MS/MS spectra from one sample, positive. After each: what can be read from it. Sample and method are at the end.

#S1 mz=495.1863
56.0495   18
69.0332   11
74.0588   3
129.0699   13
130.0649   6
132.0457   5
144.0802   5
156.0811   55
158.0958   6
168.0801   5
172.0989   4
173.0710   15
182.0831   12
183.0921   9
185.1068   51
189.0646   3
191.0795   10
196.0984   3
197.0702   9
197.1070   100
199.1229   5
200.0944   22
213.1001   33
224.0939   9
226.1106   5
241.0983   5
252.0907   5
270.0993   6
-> Level 3: related to the [M+H]+ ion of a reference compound, CC1(C)C(=O)N2c3ccccc3C(O)(CC(C(=O)O)n3cnc4ccccc4c3=O)C2N1O, with +C2H4O (+44.0262 Da). 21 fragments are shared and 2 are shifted. Formula C25H26N4O7, [M+H]+. The scaffold is a hypothesis. Observed at 5.0 min.
Peak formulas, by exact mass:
- 56.0495: C3H6N+
- 69.0332: C4H5O+
- 129.0699: C10H9+
- 130.0649: C9H8N+
- 144.0802: C10H10N+
- 156.0811: C11H10N+
- 168.0801: C12H10N+
- 182.0831: C12H10N2+•
- 183.0921: C12H11N2+
- 185.1068: C12H13N2+
- 197.1070: C13H13N2+
- 213.1001: C10H15NO4+•
- 241.0983: C14H13N2O2+

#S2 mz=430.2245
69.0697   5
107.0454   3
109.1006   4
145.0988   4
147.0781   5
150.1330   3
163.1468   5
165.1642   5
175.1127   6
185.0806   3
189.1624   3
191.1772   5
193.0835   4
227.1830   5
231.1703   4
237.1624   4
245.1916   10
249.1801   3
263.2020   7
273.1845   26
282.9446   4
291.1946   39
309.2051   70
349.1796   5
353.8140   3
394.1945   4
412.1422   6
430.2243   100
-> Ion formula C21H36NO6S+; adduct and structure open. Likely class: Carboxylic acids and derivatives. Observed at 5.0 min.
Peak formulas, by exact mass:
- 69.0697: C5H9+
- 109.1006: C8H13+
- 165.1642: C12H21+
- 175.1127: C12H15O+
- 185.0806: C9H13O4+
- 189.1624: C14H21+
- 227.1830: C14H27S+
- 237.1624: C18H21+ (loss of C3H15NO6S)
- 245.1916: C14H29OS+ (loss of C7H7NO5)
- 273.1845: C18H25O2+ (loss of C3H11NO4S)
- 291.1946: C18H27O3+ (loss of C3H9NO3S)
- 309.2051: C18H29O4+ (loss of C3H7NO2S)
- 430.2243: C21H36NO6S+ (precursor)

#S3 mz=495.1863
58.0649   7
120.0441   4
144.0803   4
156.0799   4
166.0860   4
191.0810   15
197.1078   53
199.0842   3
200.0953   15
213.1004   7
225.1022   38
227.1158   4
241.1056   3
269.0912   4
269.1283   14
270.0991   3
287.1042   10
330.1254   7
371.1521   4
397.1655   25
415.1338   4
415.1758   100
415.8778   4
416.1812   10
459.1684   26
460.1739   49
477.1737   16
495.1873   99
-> Likely formula C25H26N4O7 ([M+H]+, ion C25H27N4O7+). Observed at 5.0 min.
Peak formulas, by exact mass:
- 58.0649: C3H8N+
- 120.0441: C7H6NO+
- 144.0803: C10H10N+
- 156.0799: C11H10N+
- 191.0810: C10H11N2O2+
- 197.1078: C13H13N2+
- 200.0953: C12H12N2O+•
- 225.1022: C14H13N2O+
- 269.1283: C16H17N2O2+
- 287.1042: C15H15N2O4+
- 459.1684: C25H23N4O5+ (loss of 2 H2O)
- 460.1739: C25H24N4O5+•
- 477.1737: C25H25N4O6+ (loss of H2O)
- 495.1873: C25H27N4O7+ (precursor)

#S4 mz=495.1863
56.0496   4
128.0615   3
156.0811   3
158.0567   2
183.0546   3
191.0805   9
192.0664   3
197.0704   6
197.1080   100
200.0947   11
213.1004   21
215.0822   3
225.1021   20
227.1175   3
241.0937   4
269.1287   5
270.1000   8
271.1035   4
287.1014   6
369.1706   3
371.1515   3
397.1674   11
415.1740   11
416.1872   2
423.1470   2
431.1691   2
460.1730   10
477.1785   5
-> Likely formula C25H26N4O7 ([M+H]+, ion C25H27N4O7+). Observed at 5.0 min.
Structure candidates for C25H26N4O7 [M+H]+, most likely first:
- 0.19 CC(O)c1nc2ccccc2c(=O)n1C(CC1(O)c2ccccc2N2C(=O)C(C)(C)N(O)C21)C(=O)O (in silico)
- 0.81 none of these
Peak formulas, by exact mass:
- 191.0805: C10H11N2O2+
- 197.0704: C12H9N2O+
- 197.1080: C13H13N2+
- 200.0947: C12H12N2O+•
- 213.1004: C10H15NO4+•
- 225.1021: C14H13N2O+
- 241.0937: C9H13N4O4+
- 269.1287: C16H17N2O2+
- 287.1014: C15H15N2O4+
- 397.1674: C24H21N4O2+ (loss of CH6O5)
- 460.1730: C25H24N4O5+•
- 477.1785: C25H25N4O6+ (loss of H2O)

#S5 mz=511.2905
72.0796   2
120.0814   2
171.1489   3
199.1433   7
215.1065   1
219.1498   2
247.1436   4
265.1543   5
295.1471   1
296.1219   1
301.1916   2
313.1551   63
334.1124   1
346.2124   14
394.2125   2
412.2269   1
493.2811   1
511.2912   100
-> Likely formula C28H38N4O5 ([M+H]+, ion C28H39N4O5+). Likely class: Polypeptides. Observed at 5.0 min.
Structure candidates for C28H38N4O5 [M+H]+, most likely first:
- 0.20 CC(C)C(N)C(=O)NC(C(=O)NC(Cc1ccccc1)C(=O)NC(Cc1ccccc1)C(=O)O)C(C)C (in silico)
- 0.03 Bilaid A, CC(C)C(NC(=O)C(N)Cc1ccccc1)C(=O)NC(C(=O)NC(Cc1ccccc1)C(=O)O)C(C)C
- 0.77 none of these
Peak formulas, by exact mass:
- 171.1489: C9H19N2O+
- 199.1433: C10H19N2O2+
- 247.1436: C14H19N2O2+
- 265.1543: C14H21N2O3+
- 313.1551: C18H21N2O3+ (loss of C10H18N2O2)
- 346.2124: C19H28N3O3+ (loss of C9H11NO2)
- 511.2912: C28H39N4O5+ (precursor)

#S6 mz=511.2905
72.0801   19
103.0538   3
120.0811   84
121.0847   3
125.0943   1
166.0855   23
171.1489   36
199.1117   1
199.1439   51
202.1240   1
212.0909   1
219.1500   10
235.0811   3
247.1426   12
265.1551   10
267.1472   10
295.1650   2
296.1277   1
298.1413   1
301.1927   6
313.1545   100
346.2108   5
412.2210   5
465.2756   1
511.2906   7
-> Likely formula C28H38N4O5 ([M+H]+, ion C28H39N4O5+). Observed at 5.0 min.
Structure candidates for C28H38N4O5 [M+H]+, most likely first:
- 0.20 CC(C)C(N)C(=O)NC(C(=O)NC(Cc1ccccc1)C(=O)NC(Cc1ccccc1)C(=O)O)C(C)C (in silico)
- 0.03 Bilaid A, CC(C)C(NC(=O)C(N)Cc1ccccc1)C(=O)NC(C(=O)NC(Cc1ccccc1)C(=O)O)C(C)C
- 0.77 none of these
Peak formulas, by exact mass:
- 72.0801: C4H10N+
- 120.0811: C8H10N+
- 166.0855: C9H12NO2+
- 171.1489: C9H19N2O+
- 199.1439: C10H19N2O2+
- 219.1500: C13H19N2O+
- 247.1426: C14H19N2O2+
- 265.1551: C14H21N2O3+
- 301.1927: C18H25N2O2+
- 313.1545: C18H21N2O3+ (loss of C10H18N2O2)
- 346.2108: C19H28N3O3+ (loss of C9H11NO2)
- 412.2210: C23H30N3O4+ (loss of C5H9NO)
- 511.2906: C28H39N4O5+ (precursor)

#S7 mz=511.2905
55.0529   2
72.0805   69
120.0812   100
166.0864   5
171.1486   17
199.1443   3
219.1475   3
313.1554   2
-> Ion formula C28H39N4O5+; adduct and structure open. Likely class: Polypeptides. Observed at 5.0 min.
Peak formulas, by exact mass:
- 72.0805: C4H10N+
- 120.0812: C8H10N+
- 166.0864: C9H12NO2+
- 171.1486: C9H19N2O+

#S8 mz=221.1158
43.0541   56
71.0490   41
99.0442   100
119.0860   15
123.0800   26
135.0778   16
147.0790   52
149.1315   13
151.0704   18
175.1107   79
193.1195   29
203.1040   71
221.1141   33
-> Likely formula C13H16O3 ([M+H]+, ion C13H17O3+). Observed at 5.0 min.
Peak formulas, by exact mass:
- 43.0541: C3H7+ (loss of C10H10O3)
- 71.0490: C4H7O+ (loss of C9H10O2)
- 99.0442: C5H7O2+ (loss of C8H10O)
- 119.0860: C9H11+ (loss of C4H6O3)
- 123.0800: C8H11O+ (loss of C5H6O2)
- 149.1315: C11H17+ (loss of C2O3)
- 175.1107: C12H15O+ (loss of CH2O2)

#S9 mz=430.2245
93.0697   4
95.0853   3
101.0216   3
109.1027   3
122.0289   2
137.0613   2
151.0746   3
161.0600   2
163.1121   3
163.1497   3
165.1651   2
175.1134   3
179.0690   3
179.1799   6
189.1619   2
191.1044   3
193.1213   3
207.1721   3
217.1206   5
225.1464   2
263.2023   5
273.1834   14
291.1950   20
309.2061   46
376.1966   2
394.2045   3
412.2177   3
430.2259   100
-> Ion formula C21H36NO6S+; adduct and structure open. Likely class: Carboxylic acids and derivatives. Observed at 5.0 min.
Peak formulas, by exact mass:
- 93.0697: C7H9+
- 95.0853: C7H11+
- 151.0746: C9H11O2+
- 161.0600: C10H9O2+
- 163.1121: C11H15O+
- 179.0690: C10H11O3+
- 179.1799: C13H23+
- 193.1213: C12H17O2+
- 263.2023: C14H31O2S+ (loss of C7H5NO4)
- 273.1834: C18H25O2+ (loss of C3H11NO4S)
- 291.1950: C18H27O3+ (loss of C3H9NO3S)
- 309.2061: C18H29O4+ (loss of C3H7NO2S)
- 394.2045: C21H32NO4S+ (loss of 2 H2O)
- 412.2177: C21H34NO5S+ (loss of H2O)
- 430.2259: C21H36NO6S+ (precursor)

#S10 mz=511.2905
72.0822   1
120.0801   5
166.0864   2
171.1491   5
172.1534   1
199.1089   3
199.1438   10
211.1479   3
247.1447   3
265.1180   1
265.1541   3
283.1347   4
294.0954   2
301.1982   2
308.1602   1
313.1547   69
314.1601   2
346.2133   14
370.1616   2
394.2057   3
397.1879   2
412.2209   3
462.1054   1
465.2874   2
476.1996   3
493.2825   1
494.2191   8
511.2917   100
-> Likely formula C28H38N4O5 ([M+H]+, ion C28H39N4O5+). Likely class: Polypeptides. Observed at 5.0 min.
Structure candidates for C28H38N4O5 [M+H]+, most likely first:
- 0.20 CC(C)C(N)C(=O)NC(C(=O)NC(Cc1ccccc1)C(=O)NC(Cc1ccccc1)C(=O)O)C(C)C (in silico)
- 0.03 Bilaid A, CC(C)C(NC(=O)C(N)Cc1ccccc1)C(=O)NC(C(=O)NC(Cc1ccccc1)C(=O)O)C(C)C
- 0.77 none of these
Peak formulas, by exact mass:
- 120.0801: C8H10N+
- 171.1491: C9H19N2O+
- 199.1089: C9H15N2O3+
- 199.1438: C10H19N2O2+
- 211.1479: C16H19+
- 247.1447: C14H19N2O2+
- 313.1547: C18H21N2O3+ (loss of C10H18N2O2)
- 346.2133: C19H28N3O3+ (loss of C9H11NO2)
- 412.2209: C23H30N3O4+ (loss of C5H9NO)
- 511.2917: C28H39N4O5+ (precursor)

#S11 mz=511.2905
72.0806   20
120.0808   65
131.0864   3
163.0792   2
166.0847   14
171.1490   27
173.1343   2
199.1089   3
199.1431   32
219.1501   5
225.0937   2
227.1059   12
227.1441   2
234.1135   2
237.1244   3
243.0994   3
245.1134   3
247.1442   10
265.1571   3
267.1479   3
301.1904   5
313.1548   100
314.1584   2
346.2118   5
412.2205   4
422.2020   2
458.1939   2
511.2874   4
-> Likely formula C28H38N4O5 ([M+H]+, ion C28H39N4O5+). Likely class: Polypeptides. Observed at 5.0 min.
Structure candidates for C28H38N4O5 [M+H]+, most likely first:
- 0.20 CC(C)C(N)C(=O)NC(C(=O)NC(Cc1ccccc1)C(=O)NC(Cc1ccccc1)C(=O)O)C(C)C (in silico)
- 0.03 Bilaid A, CC(C)C(NC(=O)C(N)Cc1ccccc1)C(=O)NC(C(=O)NC(Cc1ccccc1)C(=O)O)C(C)C
- 0.77 none of these
Peak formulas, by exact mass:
- 72.0806: C4H10N+
- 120.0808: C8H10N+
- 166.0847: C7H10N4O+•
- 171.1490: C9H19N2O+
- 199.1431: C10H19N2O2+
- 219.1501: C13H19N2O+
- 227.1059: C15H15O2+
- 247.1442: C14H19N2O2+
- 301.1904: C18H25N2O2+
- 313.1548: C18H21N2O3+ (loss of C10H18N2O2)
- 346.2118: C19H28N3O3+ (loss of C9H11NO2)
- 412.2205: C23H30N3O4+ (loss of C5H9NO)
- 511.2874: C28H39N4O5+ (precursor)

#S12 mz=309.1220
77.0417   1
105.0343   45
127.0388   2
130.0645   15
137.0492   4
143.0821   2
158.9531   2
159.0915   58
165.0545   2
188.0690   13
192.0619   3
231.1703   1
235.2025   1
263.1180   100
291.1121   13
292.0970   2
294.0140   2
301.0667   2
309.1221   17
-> Putatively N-Benzoyl-L-Tryptophan (C18H16N2O3, [M+H]+): O=C(NC(Cc1c[nH]c2ccccc12)C(=O)O)c1ccccc1. Compound class: Benzenoids > Benzene and substituted derivatives. Observed at 5.0 min.
Peak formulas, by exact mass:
- 105.0343: C7H5O+ benzoyl
- 130.0645: C9H8N+ indolylmethyl (quinolinium)
- 159.0915: C10H11N2+ tryptophan immonium
- 263.1180: C17H15N2O+ (loss of CH2O2)
- 291.1121: C18H15N2O2+ (loss of H2O)
- 292.0970: C18H14NO3+ (loss of NH3)
- 309.1221: C18H17N2O3+ (precursor)

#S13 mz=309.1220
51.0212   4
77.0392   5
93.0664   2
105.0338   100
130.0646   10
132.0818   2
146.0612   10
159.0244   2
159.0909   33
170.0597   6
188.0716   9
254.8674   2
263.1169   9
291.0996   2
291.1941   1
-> [M+H]+ of C18H16N2O3. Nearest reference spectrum N-Benzoyl-L-Tryptophan, O=C(NC(Cc1c[nH]c2ccccc12)C(=O)O)c1ccccc1; the fit is partial, so an isomer is as likely. Observed at 5.0 min.
Peak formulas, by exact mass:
- 105.0338: C7H5O+
- 130.0646: C9H8N+ (loss of C9H9NO3)
- 159.0909: C10H11N2+ (loss of C8H6O3)
- 170.0597: C11H8NO+ (loss of C7H9NO2)
- 188.0716: C11H10NO2+ (loss of C7H7NO)
- 263.1169: C17H15N2O+ (loss of CH2O2)

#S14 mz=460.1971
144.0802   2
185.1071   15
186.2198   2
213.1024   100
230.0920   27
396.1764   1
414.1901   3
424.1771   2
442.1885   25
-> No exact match. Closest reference: Fumiquinazoline a, CC1NC2N(C1=O)c1ccccc1C2(O)CC1C(=O)NC(C)c2nc3ccccc3c(=O)n21 ([M+H]+ 446.1823), shifted by +14.0157 (+CH2). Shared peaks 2, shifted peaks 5. Ion C25H26N5O4+, neutral C25H25N5O4. Likely change: one more CH2 (methylated form or homolog). The link is tentative. Observed at 5.0 min.
Peak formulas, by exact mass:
- 144.0802: C10H10N+
- 185.1071: C12H13N2+
- 213.1024: C13H13N2O+
- 230.0920: C12H12N3O2+
- 414.1901: C24H24N5O2+ (loss of CH2O2)
- 424.1771: C25H22N5O2+ (loss of 2 H2O)
- 442.1885: C25H24N5O3+ (loss of H2O)

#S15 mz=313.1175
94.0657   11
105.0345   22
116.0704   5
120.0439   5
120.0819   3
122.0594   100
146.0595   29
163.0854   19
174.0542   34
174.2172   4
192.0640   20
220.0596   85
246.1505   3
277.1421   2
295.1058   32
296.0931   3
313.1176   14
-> Likely formula C17H16N2O4 ([M+H]+, ion C17H17N2O4+). Observed at 5.0 min.
Structure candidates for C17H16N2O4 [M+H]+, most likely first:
- 0.10 4-anilino-3-benzamido-4-oxobutanoic acid, O=C(O)CC(NC(=O)c1ccccc1)C(=O)Nc1ccccc1
- 0.90 none of these
Peak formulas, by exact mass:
- 94.0657: C6H8N+
- 105.0345: C7H5O+
- 116.0704: C5H10NO2+ (loss of C12H7NO2)
- 120.0439: C7H6NO+ (loss of C10H11NO3)
- 122.0594: C7H8NO+ (loss of C10H9NO3)
- 146.0595: C9H8NO+ (loss of C8H9NO3)
- 163.0854: C9H11N2O+ (loss of C8H6O3)
- 174.0542: C10H8NO2+ (loss of C7H9NO2)
- 220.0596: C11H10NO4+ (loss of C6H7N)
- 295.1058: C17H15N2O3+ (loss of H2O)
- 313.1176: C17H17N2O4+ (precursor)

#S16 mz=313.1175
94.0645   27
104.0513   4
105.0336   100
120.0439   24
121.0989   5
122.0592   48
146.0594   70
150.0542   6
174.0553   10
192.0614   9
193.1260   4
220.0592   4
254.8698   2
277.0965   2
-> Likely formula C17H16N2O4 ([M+H]+, ion C17H17N2O4+). Observed at 5.1 min.
Structure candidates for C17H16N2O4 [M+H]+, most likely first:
- 0.12 Nc1ccccc1C(=O)CC(NC(=O)c1ccccc1)C(=O)O (in silico)
- 0.88 none of these
Peak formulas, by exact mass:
- 94.0645: C6H8N+
- 105.0336: C7H5O+
- 120.0439: C7H6NO+ (loss of C10H11NO3)
- 122.0592: C7H8NO+ (loss of C10H9NO3)
- 146.0594: C9H8NO+ (loss of C8H9NO3)
- 150.0542: C8H8NO2+ (loss of C9H9NO2)
- 174.0553: C10H8NO2+ (loss of C7H9NO2)
- 220.0592: C11H10NO4+ (loss of C6H7N)

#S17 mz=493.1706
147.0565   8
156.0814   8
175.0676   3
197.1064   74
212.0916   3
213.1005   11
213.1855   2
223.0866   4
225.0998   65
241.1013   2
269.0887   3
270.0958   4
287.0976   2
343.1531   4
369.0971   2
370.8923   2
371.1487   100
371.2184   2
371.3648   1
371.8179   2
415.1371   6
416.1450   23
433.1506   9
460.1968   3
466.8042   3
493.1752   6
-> Likely formula C25H24N4O7 ([M+H]+, ion C25H25N4O7+). Likely class: Carboxylic acids and derivatives. Observed at 5.1 min.
Structure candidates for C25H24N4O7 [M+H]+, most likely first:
- 0.15 CC(=O)OC1(CC(C(=O)O)n2cnc3ccccc3c2=O)c2ccccc2N2C(=O)C(C)(C)N(O)C21 (in silico)
- 0.06 CC(=O)ON1C2N(C(=O)C1(C)C)c1ccccc1C2(O)CC(C(=O)O)n1cnc2ccccc2c1=O (in silico)
- 0.79 none of these
Peak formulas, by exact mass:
- 156.0814: C11H10N+
- 197.1064: C13H13N2+
- 213.1005: C10H15NO4+•
- 223.0866: C14H11N2O+
- 225.0998: C11H15NO4+•
- 416.1450: C20H22N3O7+ (loss of C5H3N)
- 433.1506: C23H21N4O5+ (loss of C2H4O2)
- 493.1752: C25H25N4O7+ (precursor)

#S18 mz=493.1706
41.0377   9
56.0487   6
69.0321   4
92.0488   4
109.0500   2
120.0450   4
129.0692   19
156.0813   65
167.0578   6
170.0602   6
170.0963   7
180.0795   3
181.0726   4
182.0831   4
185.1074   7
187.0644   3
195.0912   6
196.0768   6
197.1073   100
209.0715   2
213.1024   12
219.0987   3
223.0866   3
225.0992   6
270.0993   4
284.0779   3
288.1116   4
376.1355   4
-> Likely formula C25H24N4O7 ([M+H]+, ion C25H25N4O7+). Observed at 5.1 min.
Peak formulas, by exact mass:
- 41.0377: C3H5+
- 56.0487: C3H6N+
- 92.0488: C6H6N+
- 129.0692: C10H9+
- 156.0813: C11H10N+
- 170.0602: C11H8NO+
- 170.0963: C12H12N+
- 185.1074: C12H13N2+
- 195.0912: C13H11N2+
- 196.0768: C13H10NO+
- 197.1073: C13H13N2+
- 213.1024: C13H13N2O+
- 288.1116: C18H14N3O+

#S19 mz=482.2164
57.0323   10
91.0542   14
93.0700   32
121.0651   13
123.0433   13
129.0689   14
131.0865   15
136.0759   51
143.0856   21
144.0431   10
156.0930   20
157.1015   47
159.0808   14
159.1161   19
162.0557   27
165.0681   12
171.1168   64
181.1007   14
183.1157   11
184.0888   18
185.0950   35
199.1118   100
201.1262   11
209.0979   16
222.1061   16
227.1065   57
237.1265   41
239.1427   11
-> Ion formula C27H32NO7+; adduct and structure open. Observed at 5.1 min.
Peak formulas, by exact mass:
- 91.0542: C7H7+
- 93.0700: C7H9+
- 121.0651: C8H9O+
- 123.0433: C7H7O2+
- 129.0689: C10H9+
- 131.0865: C10H11+
- 136.0759: C8H10NO+
- 143.0856: C11H11+
- 156.0930: C12H12+•
- 157.1015: C12H13+
- 159.0808: C11H11O+
- 159.1161: C12H15+
- 162.0557: C9H8NO2+
- 171.1168: C13H15+
- 181.1007: C14H13+
- 183.1157: C14H15+
- 184.0888: C13H12O+•
- 185.0950: C13H13O+
- 199.1118: C14H15O+
- 201.1262: C14H17O+
- 227.1065: C15H15O2+
- 237.1265: C17H17O+
- 239.1427: C17H19O+

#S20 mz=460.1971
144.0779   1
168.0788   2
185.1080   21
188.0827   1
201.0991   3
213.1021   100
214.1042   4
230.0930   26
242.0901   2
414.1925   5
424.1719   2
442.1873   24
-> Level 3: related to the [M+H]+ ion of Fumiquinazoline a, CC1NC2N(C1=O)c1ccccc1C2(O)CC1C(=O)NC(C)c2nc3ccccc3c(=O)n21, with +CH2 (+14.0157 Da). (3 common, 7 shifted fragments) Formula C25H25N5O4, [M+H]+. Most simply one more CH2 (methylated form or homolog), position undetermined. The formula is firmer than the structure. Observed at 5.1 min.
Peak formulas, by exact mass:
- 185.1080: C12H13N2+
- 188.0827: C10H10N3O+
- 201.0991: C7H13N4O3+
- 213.1021: C13H13N2O+
- 230.0930: C12H12N3O2+
- 414.1925: C24H24N5O2+ (loss of CH2O2)
- 442.1873: C25H24N5O3+ (loss of H2O)

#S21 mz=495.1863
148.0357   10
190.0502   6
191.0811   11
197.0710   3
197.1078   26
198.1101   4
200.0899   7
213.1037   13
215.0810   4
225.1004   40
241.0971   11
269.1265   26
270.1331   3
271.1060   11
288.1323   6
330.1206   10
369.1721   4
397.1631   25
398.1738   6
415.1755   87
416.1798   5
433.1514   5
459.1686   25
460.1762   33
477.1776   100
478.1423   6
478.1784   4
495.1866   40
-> Likely formula C25H26N4O7 ([M+H]+, ion C25H27N4O7+). Observed at 5.1 min.
Peak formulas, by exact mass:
- 148.0357: C3H6N3O4+
- 190.0502: C10H8NO3+
- 191.0811: C10H11N2O2+
- 197.1078: C13H13N2+
- 225.1004: C11H15NO4+•
- 241.0971: C14H13N2O2+
- 269.1265: C16H17N2O2+
- 271.1060: C15H15N2O3+
- 288.1323: C15H18N3O3+
- 330.1206: C17H18N2O5+•
- 369.1721: C23H21N4O+ (loss of C2H6O6)
- 433.1514: C23H21N4O5+ (loss of C2H6O2)
- 459.1686: C25H23N4O5+ (loss of 2 H2O)
- 460.1762: C25H24N4O5+•
- 477.1776: C25H25N4O6+ (loss of H2O)
- 495.1866: C25H27N4O7+ (precursor)

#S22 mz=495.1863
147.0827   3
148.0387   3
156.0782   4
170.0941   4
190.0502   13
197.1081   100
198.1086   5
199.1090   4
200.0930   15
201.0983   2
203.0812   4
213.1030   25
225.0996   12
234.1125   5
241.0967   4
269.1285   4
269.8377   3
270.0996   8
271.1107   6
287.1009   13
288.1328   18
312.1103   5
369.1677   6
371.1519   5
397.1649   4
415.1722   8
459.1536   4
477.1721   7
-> Likely formula C25H26N4O7 ([M+H]+, ion C25H27N4O7+). Likely class: Carboxylic acids and derivatives. Observed at 5.1 min.
Structure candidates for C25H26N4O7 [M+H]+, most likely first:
- 0.19 CC(O)c1nc2ccccc2c(=O)n1C(CC1(O)c2ccccc2N2C(=O)C(C)(C)N(O)C21)C(=O)O (in silico)
- 0.81 none of these
Peak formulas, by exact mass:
- 190.0502: C10H8NO3+
- 197.1081: C13H13N2+
- 200.0930: C9H14NO4+
- 213.1030: C13H13N2O+
- 234.1125: C13H16NO3+
- 241.0967: C14H13N2O2+
- 271.1107: C20H15O+
- 287.1009: C15H15N2O4+
- 288.1328: C15H18N3O3+

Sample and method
Source: Penicillium atrosanguineum
Mass spectrometer: 6545 Q-TOF LC/MS
Preparation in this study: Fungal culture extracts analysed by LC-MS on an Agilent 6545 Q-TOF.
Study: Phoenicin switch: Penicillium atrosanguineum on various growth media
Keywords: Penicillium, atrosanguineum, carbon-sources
